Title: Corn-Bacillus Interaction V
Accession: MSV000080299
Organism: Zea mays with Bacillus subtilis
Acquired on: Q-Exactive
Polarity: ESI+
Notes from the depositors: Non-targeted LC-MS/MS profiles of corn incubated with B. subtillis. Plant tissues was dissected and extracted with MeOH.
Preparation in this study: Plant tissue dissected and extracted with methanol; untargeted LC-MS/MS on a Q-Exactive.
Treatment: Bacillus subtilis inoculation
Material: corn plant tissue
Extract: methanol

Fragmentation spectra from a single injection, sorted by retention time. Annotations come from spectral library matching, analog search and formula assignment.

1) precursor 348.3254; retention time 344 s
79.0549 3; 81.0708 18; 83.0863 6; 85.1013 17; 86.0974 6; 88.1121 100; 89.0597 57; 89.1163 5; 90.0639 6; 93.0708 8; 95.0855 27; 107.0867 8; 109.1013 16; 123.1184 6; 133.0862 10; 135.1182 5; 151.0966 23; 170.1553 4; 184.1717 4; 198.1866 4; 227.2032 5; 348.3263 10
Ion formula C23H42NO+; adduct and structure open.
Fragment ions: 81.0708: C6H9+; 83.0863: C6H11+; 85.1013: C6H13+; 86.0974: C5H12N+; 88.1121: C5H14N+; 93.0708: C7H9+; 95.0855: C7H11+; 109.1013: C8H13+; 348.3263: precursor

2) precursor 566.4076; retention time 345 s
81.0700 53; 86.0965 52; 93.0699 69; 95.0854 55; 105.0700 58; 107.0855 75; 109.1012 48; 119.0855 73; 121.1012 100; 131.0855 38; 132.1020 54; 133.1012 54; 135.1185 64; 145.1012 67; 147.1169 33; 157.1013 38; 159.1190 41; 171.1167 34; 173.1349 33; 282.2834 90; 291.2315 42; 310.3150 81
Ion formula C32H56NO7+; adduct and structure open. Class: Fatty Acyls.
Fragment ions: 81.0700: C6H9+; 93.0699: C7H9+; 95.0854: C7H11+; 105.0700: C8H9+; 107.0855: C8H11+; 109.1012: C8H13+; 119.0855: C9H11+; 121.1012: C9H13+; 131.0855: C10H11+; 133.1012: C10H13+; 145.1012: C11H13+; 147.1169: C11H15+; 157.1013: C12H13+; 171.1167: C13H15+; 291.2315: C19H31O2+

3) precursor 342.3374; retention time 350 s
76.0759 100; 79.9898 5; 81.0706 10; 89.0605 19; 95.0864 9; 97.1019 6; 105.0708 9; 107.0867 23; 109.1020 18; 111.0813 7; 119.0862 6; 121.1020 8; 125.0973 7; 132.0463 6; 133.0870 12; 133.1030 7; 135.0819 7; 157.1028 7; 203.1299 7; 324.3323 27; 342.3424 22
C21H44NO2+; most likely C21H43NO2 as [M+H]+. No structure assigned. Class: Fatty Acyls.
Structure candidates for C21H43NO2 [M+H]+, most likely first: N-(2-hydroxypropyl)octadecanamide, CCCCCCCCCCCCCCCCCC(=O)NCC(C)O: 0.10; other: 0.90
Fragment ions: 76.0759: C3H10NO+; 81.0706: C6H9+; 95.0864: C7H11+; 97.1019: C7H13+; 105.0708: C8H9+; 109.1020: C8H13+; 111.0813: C7H11O+; 119.0862: C9H11+; 121.1020: C9H13+

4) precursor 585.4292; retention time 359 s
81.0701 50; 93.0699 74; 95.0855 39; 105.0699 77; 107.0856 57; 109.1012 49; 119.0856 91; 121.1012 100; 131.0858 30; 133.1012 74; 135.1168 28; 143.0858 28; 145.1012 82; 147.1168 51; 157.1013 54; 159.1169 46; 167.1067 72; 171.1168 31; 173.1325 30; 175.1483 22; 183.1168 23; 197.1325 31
Tentative: Antheraxanthin (C40H56O3, [M+H]+), CC(C=CC=C(C)C=CC1=C(C)CC(O)CC1(C)C)=CC=CC=C(C)C=CC=C(C)C=CC12OC1(C)CC(O)CC2(C)C, or a close isomer. Class: Prenol lipids.
Fragment ions: 93.0699: C7H9+; 95.0855: C7H11+; 105.0699: C8H9+; 107.0856: C8H11+; 109.1012: C8H13+; 119.0856: C9H11+; 121.1012: C9H13+; 131.0858: C10H11+; 133.1012: C10H13+; 135.1168: C10H15+; 143.0858: C11H11+; 145.1012: C11H13+; 147.1168: C11H15+; 157.1013: C12H13+; 159.1169: C12H15+; 171.1168: C13H15+; 173.1325: C13H17+; 175.1483: C13H19+; 183.1168: C14H15+; 197.1325: C15H17+

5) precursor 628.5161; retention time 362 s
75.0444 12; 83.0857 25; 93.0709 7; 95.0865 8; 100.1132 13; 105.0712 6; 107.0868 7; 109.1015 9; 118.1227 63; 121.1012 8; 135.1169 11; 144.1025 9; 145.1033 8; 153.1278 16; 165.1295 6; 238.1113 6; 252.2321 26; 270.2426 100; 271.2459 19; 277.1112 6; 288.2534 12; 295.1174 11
C36H70NO7+; most likely C36H69NO7 as [M+H]+. No structure assigned.
Structure candidates for C36H69NO7 [M+H]+, most likely first: CCCCCCCC(O)CC(=O)OC(CCCCCCC)CC(=O)OC(CCCCCCC)CC(=O)NC(CO)CC(C)C (in silico): 0.16; other: 0.84
Fragment ions: 75.0444: C3H7O2+; 83.0857: C6H11+; 93.0709: C7H9+; 95.0865: C7H11+; 109.1015: C8H13+; 118.1227: C6H16NO+; 121.1012: C9H13+; 135.1169: C10H15+; 144.1025: C7H14NO2+; 153.1278: C10H17O+; 252.2321: C16H30NO+; 270.2426: C16H32NO2+; 288.2534: C16H34NO3+

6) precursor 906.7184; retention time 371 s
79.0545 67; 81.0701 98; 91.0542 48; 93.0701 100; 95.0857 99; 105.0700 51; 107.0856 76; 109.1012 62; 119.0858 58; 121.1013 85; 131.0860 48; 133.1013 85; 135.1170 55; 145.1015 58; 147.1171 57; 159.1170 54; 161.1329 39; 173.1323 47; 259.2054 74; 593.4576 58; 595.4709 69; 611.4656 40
Formula only (level 4): ion C57H96NO7+; adduct uncertain.
Fragment ions: 79.0545: C6H7+; 81.0701: C6H9+; 91.0542: C7H7+; 93.0701: C7H9+; 95.0857: C7H11+; 105.0700: C8H9+; 107.0856: C8H11+; 109.1012: C8H13+; 119.0858: C9H11+; 121.1013: C9H13+; 131.0860: C10H11+; 133.1013: C10H13+; 135.1170: C10H15+; 145.1015: C11H13+; 147.1171: C11H15+; 159.1170: C12H15+; 161.1329: C12H17+; 173.1323: C13H17+; 259.2054: C18H27O+; 593.4576: C39H61O4+; 595.4709: C39H63O4+; 611.4656: C39H63O5+

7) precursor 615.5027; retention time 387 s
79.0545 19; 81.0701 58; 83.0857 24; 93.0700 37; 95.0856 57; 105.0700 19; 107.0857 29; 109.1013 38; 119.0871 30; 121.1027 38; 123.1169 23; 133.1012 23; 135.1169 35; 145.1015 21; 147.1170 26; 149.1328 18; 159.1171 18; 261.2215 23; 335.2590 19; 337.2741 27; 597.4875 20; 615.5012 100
Tentative composition C39H67O5+.
Fragment ions: 79.0545: C6H7+; 81.0701: C6H9+; 83.0857: C6H11+; 93.0700: C7H9+; 95.0856: C7H11+; 105.0700: C8H9+; 107.0857: C8H11+; 109.1013: C8H13+; 123.1169: C9H15+; 133.1012: C10H13+; 135.1169: C10H15+; 145.1015: C11H13+; 147.1170: C11H15+; 149.1328: C11H17+; 159.1171: C12H15+; 261.2215: C18H29O+; 335.2590: C21H35O3+; 337.2741: C21H37O3+; 597.4875: C39H65O4+; 615.5012: precursor
